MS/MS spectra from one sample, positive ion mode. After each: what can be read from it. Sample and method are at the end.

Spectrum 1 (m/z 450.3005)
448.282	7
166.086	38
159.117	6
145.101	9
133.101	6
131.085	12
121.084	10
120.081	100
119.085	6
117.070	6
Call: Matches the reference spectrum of FA 20:5 amide of phenylalanine: C29H39NO3, ion [M+H]+. The chain is known only by its carbons and double bonds. Observed at 7.8 min.
Annotated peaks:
- 166.086 C9H12NO2+
- 159.117 C12H15+
- 145.101 C11H13+
- 133.101 C10H13+
- 131.085 C10H11+
- 120.081 C8H10N+
- 119.085 C9H11+
- 117.070 C9H9+

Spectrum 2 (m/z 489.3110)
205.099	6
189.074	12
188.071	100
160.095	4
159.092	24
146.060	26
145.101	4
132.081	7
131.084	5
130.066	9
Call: FA 20:5 amide of tryptophan, C31H40N2O3, [M+H]+ (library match). Observed at 7.6 min.
Annotated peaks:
- 188.071 C11H10NO2+
- 159.092 C10H11N2+
- 146.060 C9H8NO+
- 145.101 C11H13+
- 132.081 C9H10N+
- 130.066 C9H8N+

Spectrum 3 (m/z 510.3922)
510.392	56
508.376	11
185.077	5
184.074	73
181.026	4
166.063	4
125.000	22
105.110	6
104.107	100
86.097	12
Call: Lipid LPC O-18:0 (C26H56NO6P, [M+H]+), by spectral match. The spectrum gives chain length, not branching or attachment site. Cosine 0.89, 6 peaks. Observed at 7.4 min.
Annotated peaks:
- 510.392 precursor
- 184.074 C5H15NO4P+
- 166.063 C5H13NO3P+
- 125.000 C2H6O4P+
- 104.107 C5H14NO+
- 86.097 C5H12N+

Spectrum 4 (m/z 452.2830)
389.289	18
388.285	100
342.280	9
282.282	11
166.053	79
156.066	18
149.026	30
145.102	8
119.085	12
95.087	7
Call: Likely formula C25H41NO4S ([M+H]+, ion C25H42NO4S+). Observed at 6.8 min.
Annotated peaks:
- 388.285 C24H38NO3+ loss of CH4OS
- 342.280 C23H36NO+
- 166.053 C5H12NO3S+
- 156.066 C7H10NO3+
- 145.102 C11H13+
- 119.085 C9H11+
- 95.087 C7H11+

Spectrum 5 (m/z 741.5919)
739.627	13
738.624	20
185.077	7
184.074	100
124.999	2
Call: The ion is C42H82N2O6P+. Observed at 10.1 min.
Annotated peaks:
- 184.074 C5H15NO4P+

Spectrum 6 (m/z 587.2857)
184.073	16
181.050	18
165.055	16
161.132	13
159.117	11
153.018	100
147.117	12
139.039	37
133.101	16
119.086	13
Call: The ion is C32H43O10+. Observed at 6.8 min.
Annotated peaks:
- 184.073 C9H12O4+•
- 181.050 C9H9O4+
- 165.055 C9H9O3+
- 161.132 C12H17+
- 159.117 C12H15+
- 153.018 C7H5O4+
- 147.117 C11H15+
- 139.039 C7H7O3+
- 133.101 C10H13+
- 119.086 C9H11+

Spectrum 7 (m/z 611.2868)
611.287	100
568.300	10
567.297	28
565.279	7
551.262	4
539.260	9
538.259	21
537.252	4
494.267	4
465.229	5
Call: Likely formula C35H38N4O6 ([M+H]+, ion C35H39N4O6+). Observed at 6.9 min.
Annotated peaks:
- 611.287 precursor
- 567.297 C34H39N4O4+ loss of CO2
- 565.279 C34H37N4O4+ loss of CH2O2
- 538.259 C34H36NO5+ loss of CH3N3O
- 537.252 C34H35NO5+•
- 465.229 C29H29N4O2+

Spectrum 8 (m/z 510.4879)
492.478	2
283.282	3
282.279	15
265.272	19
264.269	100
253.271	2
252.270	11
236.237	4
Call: Level 3: Cer 18:1;O2/14:0 | C32H63NO3 | [M+H]+. Double-bond positions are not determined. Observed at 10.5 min.
Annotated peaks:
- 282.279 C18H36NO+
- 264.269 C18H34N+

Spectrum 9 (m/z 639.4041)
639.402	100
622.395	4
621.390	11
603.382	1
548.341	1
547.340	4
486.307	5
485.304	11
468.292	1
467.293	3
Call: Likely formula C40H56O5 ([M+Na]+, ion C40H56NaO5+). Class: Prenol lipids. Observed at 7.5 min.
Candidates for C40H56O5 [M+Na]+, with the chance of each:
- Fucoxanthinol, CC(C=C=C1C(C)(C)CC(O)CC1(C)O)=CC=CC(C)=CC=CC=C(C)C=CC=C(C)C(=O)CC12OC1(C)CC(O)CC2(C)C (0.29)
- Allenicmytiloxanthin, CC(C=C=C1C(C)(C)CC(O)CC1(C)O)=CC=CC(C)=CC=CC=C(C)C=CC=C(C)C(O)=CC(=O)C1(C)CC(O)CC1(C)C (0.03)
- none of these (0.68)
Annotated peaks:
- 639.402 precursor
- 621.390 C40H54NaO4+ loss of H2O
- 467.293 C31H40NaO2+

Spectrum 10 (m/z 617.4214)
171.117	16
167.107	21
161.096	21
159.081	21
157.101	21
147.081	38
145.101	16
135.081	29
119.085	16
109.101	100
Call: The ion is C40H57O5+. Observed at 7.4 min.
Annotated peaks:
- 171.117 C13H15+
- 167.107 C10H15O2+
- 161.096 C11H13O+
- 159.081 C11H11O+
- 157.101 C12H13+
- 147.081 C10H11O+
- 145.101 C11H13+
- 135.081 C9H11O+
- 119.085 C9H11+
- 109.101 C8H13+

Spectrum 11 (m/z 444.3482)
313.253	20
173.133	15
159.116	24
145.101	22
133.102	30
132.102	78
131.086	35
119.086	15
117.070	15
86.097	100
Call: Lipid FA 22:5 amide of leucine (C28H45NO3, [M+H]+), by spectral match. Observed at 8.3 min.
Annotated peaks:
- 313.253 C22H33O+
- 173.133 C13H17+
- 145.101 C11H13+
- 133.102 C10H13+
- 132.102 C6H14NO2+
- 131.086 C10H11+
- 119.086 C9H11+
- 117.070 C9H9+
- 86.097 C5H12N+

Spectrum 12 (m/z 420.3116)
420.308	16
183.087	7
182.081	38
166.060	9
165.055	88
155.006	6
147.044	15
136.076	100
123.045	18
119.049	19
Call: Tyr-C16:0, C25H41NO4, [M+H]+, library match (level 2). SMILES CCCCCCCCCCCCCCCC(=O)NC(Cc1ccc(O)cc1)C(=O)O Chain isomers are possible. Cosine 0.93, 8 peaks. Observed at 7.6 min.
Annotated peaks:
- 420.308 precursor
- 182.081 C9H12NO3+
- 165.055 C9H9O3+
- 147.044 C9H7O2+
- 136.076 C8H10NO+
- 123.045 C7H7O2+
- 119.049 C8H7O+

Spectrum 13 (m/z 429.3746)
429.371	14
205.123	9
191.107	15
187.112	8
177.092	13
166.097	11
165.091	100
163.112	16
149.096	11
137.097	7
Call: The ion is C29H49O2+. Observed at 10.3 min.
Candidates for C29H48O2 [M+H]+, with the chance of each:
- Cc1c(C)c2c(c(C)c1O)CCC(C)(C=CCC(C)CCCC(C)CCCC(C)C)O2 (0.26)
- none of these (0.74)
Annotated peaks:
- 429.371 precursor
- 205.123 C13H17O2+
- 191.107 C12H15O2+
- 187.112 C13H15O+
- 165.091 C10H13O2+
- 163.112 C11H15O+
- 149.096 C10H13O+

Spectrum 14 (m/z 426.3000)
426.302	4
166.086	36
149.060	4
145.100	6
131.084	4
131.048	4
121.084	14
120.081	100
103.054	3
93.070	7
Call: Likely formula C27H39NO3 ([M+H]+, ion C27H40NO3+). Class: Carboxylic acids and derivatives. Observed at 7.8 min.
Annotated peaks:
- 426.302 precursor
- 166.086 C9H12NO2+
- 145.100 C11H13+
- 120.081 C8H10N+
- 93.070 C7H9+

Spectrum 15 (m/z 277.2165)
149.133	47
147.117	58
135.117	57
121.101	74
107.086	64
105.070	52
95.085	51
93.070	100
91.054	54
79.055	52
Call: The ion is C18H29O2+. Observed at 7.4 min.
Annotated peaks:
- 149.133 C11H17+
- 147.117 C11H15+
- 135.117 C10H15+
- 121.101 C9H13+
- 107.086 C8H11+
- 105.070 C8H9+
- 95.085 C7H11+
- 93.070 C7H9+
- 91.054 C7H7+
- 79.055 C6H7+

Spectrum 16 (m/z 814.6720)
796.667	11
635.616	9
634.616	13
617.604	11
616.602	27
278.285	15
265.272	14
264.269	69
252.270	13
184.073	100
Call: Level 4: C47H93NO7P+. Observed at 9.8 min.
Annotated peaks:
- 634.616 C41H80NO3+
- 616.602 C41H78NO2+
- 278.285 C19H36N+
- 264.269 C18H34N+
- 184.073 C5H15NO4P+

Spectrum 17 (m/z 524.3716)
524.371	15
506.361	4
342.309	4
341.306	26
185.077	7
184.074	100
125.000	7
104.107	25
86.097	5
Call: [M+H]+ of LPC 18:0, C26H54NO7P (rule-based lipid annotation). Branching and the place of the chain on the backbone are not determined. Observed at 7.1 min.
Annotated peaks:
- 524.371 precursor
- 506.361 C26H53NO6P+ loss of H2O
- 341.306 C21H41O3+
- 184.074 C5H15NO4P+
- 125.000 C2H6O4P+
- 104.107 C5H14NO+
- 86.097 C5H12N+

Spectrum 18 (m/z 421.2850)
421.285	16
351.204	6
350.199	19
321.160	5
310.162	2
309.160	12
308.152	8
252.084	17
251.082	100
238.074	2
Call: Likely formula C27H36N2O2 ([M+H]+, ion C27H37N2O2+). Observed at 10.0 min.
Candidates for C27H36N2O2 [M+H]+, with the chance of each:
- 1-(2-ethylhexylamino)-4-(pentylamino)anthracene-9,10-dione, CCCCCNc1ccc(NCC(CC)CCCC)c2c1C(=O)c1ccccc1C2=O (0.10)
- CCCCCCCCNc1ccc(NCCCCC)c2c1C(=O)c1ccccc1C2=O (in silico) (0.09)
- CCCCC(CC)CNc1ccc(NCCC(C)C)c2c1C(=O)c1ccccc1C2=O (0.09)
- none of these (0.72)
Annotated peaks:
- 421.285 precursor
- 350.199 C22H26N2O2+•
- 321.160 C20H21N2O2+
- 309.160 C19H21N2O2+
- 251.082 C15H11N2O2+

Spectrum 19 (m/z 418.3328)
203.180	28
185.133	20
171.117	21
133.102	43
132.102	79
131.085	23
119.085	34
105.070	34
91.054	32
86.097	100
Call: Likely formula C26H43NO3 ([M+H]+, ion C26H44NO3+). Observed at 8.2 min.
Annotated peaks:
- 203.180 C15H23+
- 185.133 C14H17+
- 171.117 C13H15+
- 133.102 C10H13+
- 132.102 C6H14NO2+
- 131.085 C10H11+
- 119.085 C9H11+
- 105.070 C8H9+
- 91.054 C7H7+
- 86.097 C5H12N+

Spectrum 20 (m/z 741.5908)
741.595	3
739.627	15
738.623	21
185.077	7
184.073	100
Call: The ion is C42H82N2O6P+. Observed at 10.1 min.
Annotated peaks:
- 741.595 precursor
- 184.073 C5H15NO4P+

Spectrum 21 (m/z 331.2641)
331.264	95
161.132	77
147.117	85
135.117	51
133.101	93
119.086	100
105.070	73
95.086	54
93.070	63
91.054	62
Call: Likely formula C22H34O2 ([M+H]+, ion C22H35O2+). Observed at 8.2 min.
Annotated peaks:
- 331.264 precursor
- 161.132 C12H17+
- 147.117 C11H15+
- 135.117 C10H15+
- 133.101 C10H13+
- 119.086 C9H11+
- 105.070 C8H9+
- 95.086 C7H11+
- 93.070 C7H9+
- 91.054 C7H7+

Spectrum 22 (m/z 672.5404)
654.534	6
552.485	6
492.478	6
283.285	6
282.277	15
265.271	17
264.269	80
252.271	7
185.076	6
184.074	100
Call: hexosylceramide; HexCer 18:1;O2/14:0; C38H73NO8; [M+H]+. Double-bond positions are not determined. Observed at 9.5 min.
Annotated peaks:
- 492.478 C32H62NO2+
- 264.269 C18H34N+

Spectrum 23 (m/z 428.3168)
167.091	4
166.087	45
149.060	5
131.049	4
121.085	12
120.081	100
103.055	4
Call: C27H41NO3, seen as [M+H]+: FA 18:2 amide of phenylalanine. Observed at 8.2 min.
Annotated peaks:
- 166.087 C9H12NO2+
- 149.060 C9H9O2+
- 131.049 C9H7O+
- 120.081 C8H10N+
- 103.055 C8H7+

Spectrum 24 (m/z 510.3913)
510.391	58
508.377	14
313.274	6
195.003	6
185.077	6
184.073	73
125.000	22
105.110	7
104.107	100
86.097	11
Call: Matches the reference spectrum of LPC O-18:0: C26H56NO6P, ion [M+H]+. Branching and the place of the chain on the backbone are not determined. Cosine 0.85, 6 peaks. Observed at 7.3 min.
Annotated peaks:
- 510.391 precursor
- 184.073 C5H15NO4P+
- 125.000 C2H6O4P+
- 104.107 C5H14NO+
- 86.097 C5H12N+

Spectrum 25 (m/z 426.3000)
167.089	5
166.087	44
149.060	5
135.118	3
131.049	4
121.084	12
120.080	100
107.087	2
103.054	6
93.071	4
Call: Likely formula C27H39NO3 ([M+H]+, ion C27H40NO3+). Class: Carboxylic acids and derivatives. Observed at 7.8 min.
Annotated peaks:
- 166.087 C9H12NO2+
- 149.060 C9H9O2+
- 131.049 C9H7O+
- 120.080 C8H10N+
- 103.054 C8H7+

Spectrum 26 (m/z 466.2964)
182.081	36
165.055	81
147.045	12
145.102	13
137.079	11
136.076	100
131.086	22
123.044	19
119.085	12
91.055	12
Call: [M+H]+ of FA 20:5 amide of tyrosine, C29H39NO4; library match, given at the level the spectrum supports. Double-bond position and branching are not determined. Observed at 7.0 min.
Annotated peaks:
- 182.081 C9H12NO3+
- 165.055 C9H9O3+
- 147.045 C9H7O2+
- 136.076 C8H10NO+
- 131.086 C10H11+
- 123.044 C7H7O2+
- 119.085 C9H11+
- 91.055 C7H7+

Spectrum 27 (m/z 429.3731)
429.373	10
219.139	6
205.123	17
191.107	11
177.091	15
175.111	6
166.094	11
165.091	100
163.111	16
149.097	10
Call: The ion is C29H49O2+. Observed at 10.5 min.
Candidates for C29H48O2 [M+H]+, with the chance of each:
- Cc1c(C)c2c(c(C)c1O)CCC(C)(C=CCC(C)CCCC(C)CCCC(C)C)O2 (0.26)
- none of these (0.74)
Annotated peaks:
- 429.373 precursor
- 205.123 C13H17O2+
- 191.107 C12H15O2+
- 177.091 C11H13O2+
- 175.111 C12H15O+
- 165.091 C10H13O2+
- 163.111 C11H15O+
- 149.097 C10H13O+

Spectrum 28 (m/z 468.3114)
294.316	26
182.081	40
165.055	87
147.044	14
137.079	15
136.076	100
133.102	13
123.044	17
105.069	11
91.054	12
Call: Lipid FA 20:4 amide of tyrosine (C29H41NO4, [M+H]+), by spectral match. Observed at 7.4 min.
Annotated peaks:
- 182.081 C9H12NO3+
- 165.055 C9H9O3+
- 147.044 C9H7O2+
- 136.076 C8H10NO+
- 123.044 C7H7O2+
- 105.069 C8H9+
- 91.054 C7H7+

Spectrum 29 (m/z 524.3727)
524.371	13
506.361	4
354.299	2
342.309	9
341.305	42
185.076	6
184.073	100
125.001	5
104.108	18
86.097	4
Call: Level 3: LPC 18:0 | C26H54NO7P | [M+H]+. Branching and the place of the chain on the backbone are not determined. Observed at 7.1 min.
Annotated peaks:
- 524.371 precursor
- 506.361 C26H53NO6P+ loss of H2O
- 341.305 C21H41O3+
- 184.073 C5H15NO4P+
- 125.001 C2H6O4P+
- 104.108 C5H14NO+

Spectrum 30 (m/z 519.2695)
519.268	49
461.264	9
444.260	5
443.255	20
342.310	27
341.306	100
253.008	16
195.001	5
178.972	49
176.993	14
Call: Likely formula C23H45O9P ([M+Na]+, ion C23H45NaO9P+). Observed at 9.1 min.
Candidates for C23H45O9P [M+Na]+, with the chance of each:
- CCCCCCCCCCCCCCCCCC(=O)OCC(O)COP(=O)(O)OCC(=O)O (in silico) (0.19)
- none of these (0.81)
Annotated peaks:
- 519.268 precursor
- 461.264 C21H43NaO7P+ loss of C2H2O2
- 443.255 C23H40O6P+ loss of H5NaO3
- 341.306 C21H41O3+
- 253.008 C5H11NaO8P+
- 178.972 C2H5NaO6P+
- 176.993 C3H7NaO5P+

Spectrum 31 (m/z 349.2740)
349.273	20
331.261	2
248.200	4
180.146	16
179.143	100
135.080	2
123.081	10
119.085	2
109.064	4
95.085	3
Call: The ion is C22H37O3+. Observed at 7.3 min.
Annotated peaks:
- 349.273 precursor
- 179.143 C12H19O+
- 123.081 C8H11O+
- 109.064 C7H9O+

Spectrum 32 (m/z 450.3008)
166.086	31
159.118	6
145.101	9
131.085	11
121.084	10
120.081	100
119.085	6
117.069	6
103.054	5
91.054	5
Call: FA 20:5 amide of phenylalanine, C29H39NO3, [M+H]+ (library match). The chain is known only by its carbons and double bonds. Observed at 7.8 min.
Annotated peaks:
- 166.086 C9H12NO2+
- 159.118 C12H15+
- 145.101 C11H13+
- 131.085 C10H11+
- 120.081 C8H10N+
- 119.085 C9H11+
- 117.069 C9H9+
- 103.054 C8H7+
- 91.054 C7H7+

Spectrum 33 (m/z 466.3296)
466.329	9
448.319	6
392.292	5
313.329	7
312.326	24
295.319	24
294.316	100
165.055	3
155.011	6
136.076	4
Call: Likely formula C23H48NO6P ([M+H]+, ion C23H49NO6P+). Class: Glycerophospholipids. Observed at 7.2 min.
Candidates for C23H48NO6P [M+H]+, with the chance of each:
- CCCCCCCCC=CCCCCCCCCNCCOP(=O)(O)OCC(O)CO (in silico) (0.09)
- none of these (0.91)
Annotated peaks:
- 466.329 precursor
- 448.319 C23H47NO5P+ loss of H2O
- 392.292 C20H43NO4P+ loss of C3H6O2
- 312.326 C20H42NO+
- 294.316 C20H40N+
- 155.011 C3H8O5P+
- 136.076 C8H10NO+

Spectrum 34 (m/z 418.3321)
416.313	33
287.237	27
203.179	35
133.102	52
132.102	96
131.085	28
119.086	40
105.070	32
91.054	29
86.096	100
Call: Likely formula C26H43NO3 ([M+H]+, ion C26H44NO3+). Observed at 8.1 min.
Annotated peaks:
- 287.237 C20H31O+
- 203.179 C15H23+
- 133.102 C10H13+
- 132.102 C6H14NO2+
- 131.085 C10H11+
- 119.086 C9H11+
- 105.070 C8H9+
- 91.054 C7H7+
- 86.096 C5H12N+

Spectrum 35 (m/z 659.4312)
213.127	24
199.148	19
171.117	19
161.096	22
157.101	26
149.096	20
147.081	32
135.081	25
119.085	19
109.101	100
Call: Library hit: Fucoxanthin; C42H58O6; [M+H]+; CC(=O)OC1CC(C)(C)C(=C=CC(C)=CC=CC(C)=CC=CC=C(C)C=CC=C(C)C(=O)CC23OC2(C)CC(O)CC3(C)C)C(C)(O)C1. Regioisomers cannot be ruled out by MS2. Observed at 8.5 min.
Annotated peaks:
- 213.127 C15H17O+
- 199.148 C15H19+
- 171.117 C13H15+
- 161.096 C11H13O+
- 157.101 C12H13+
- 149.096 C10H13O+
- 147.081 C10H11O+
- 135.081 C9H11O+
- 119.085 C9H11+
- 109.101 C8H13+

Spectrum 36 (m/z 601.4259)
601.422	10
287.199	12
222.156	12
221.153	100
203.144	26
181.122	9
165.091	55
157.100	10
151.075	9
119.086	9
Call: The ion is C40H57O4+. Observed at 9.0 min.
Annotated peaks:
- 601.422 precursor
- 221.153 C14H21O2+
- 203.144 C14H19O+
- 181.122 C11H17O2+
- 165.091 C10H13O2+
- 157.100 C12H13+
- 151.075 C9H11O2+
- 119.086 C9H11+

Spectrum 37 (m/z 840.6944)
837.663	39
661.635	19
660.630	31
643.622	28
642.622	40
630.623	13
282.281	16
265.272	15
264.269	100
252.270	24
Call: Likely formula C49H93NO9 ([M+H]+, ion C49H94NO9+). Class: Sphingolipids. Observed at 9.7 min.
Annotated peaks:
- 660.630 C43H82NO3+
- 643.622 C40H83O5+
- 264.269 C18H34N+
- 252.270 C17H34N+

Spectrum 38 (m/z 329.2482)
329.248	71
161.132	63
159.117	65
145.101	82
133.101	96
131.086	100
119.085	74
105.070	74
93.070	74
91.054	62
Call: The ion is C22H33O2+. Observed at 8.0 min.
Annotated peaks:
- 329.248 precursor
- 161.132 C12H17+
- 159.117 C12H15+
- 145.101 C11H13+
- 133.101 C10H13+
- 131.086 C10H11+
- 119.085 C9H11+
- 105.070 C8H9+
- 93.070 C7H9+
- 91.054 C7H7+

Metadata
Species: Kyphosus
Acquired on: maXis
Sample: method: polar C18, ESI positive, DDA, maXis HD; gut section: midgut; extract: 50% MeOH/H2O; material: gut digesta
Project: Fishgut Samples from Kona June 2019
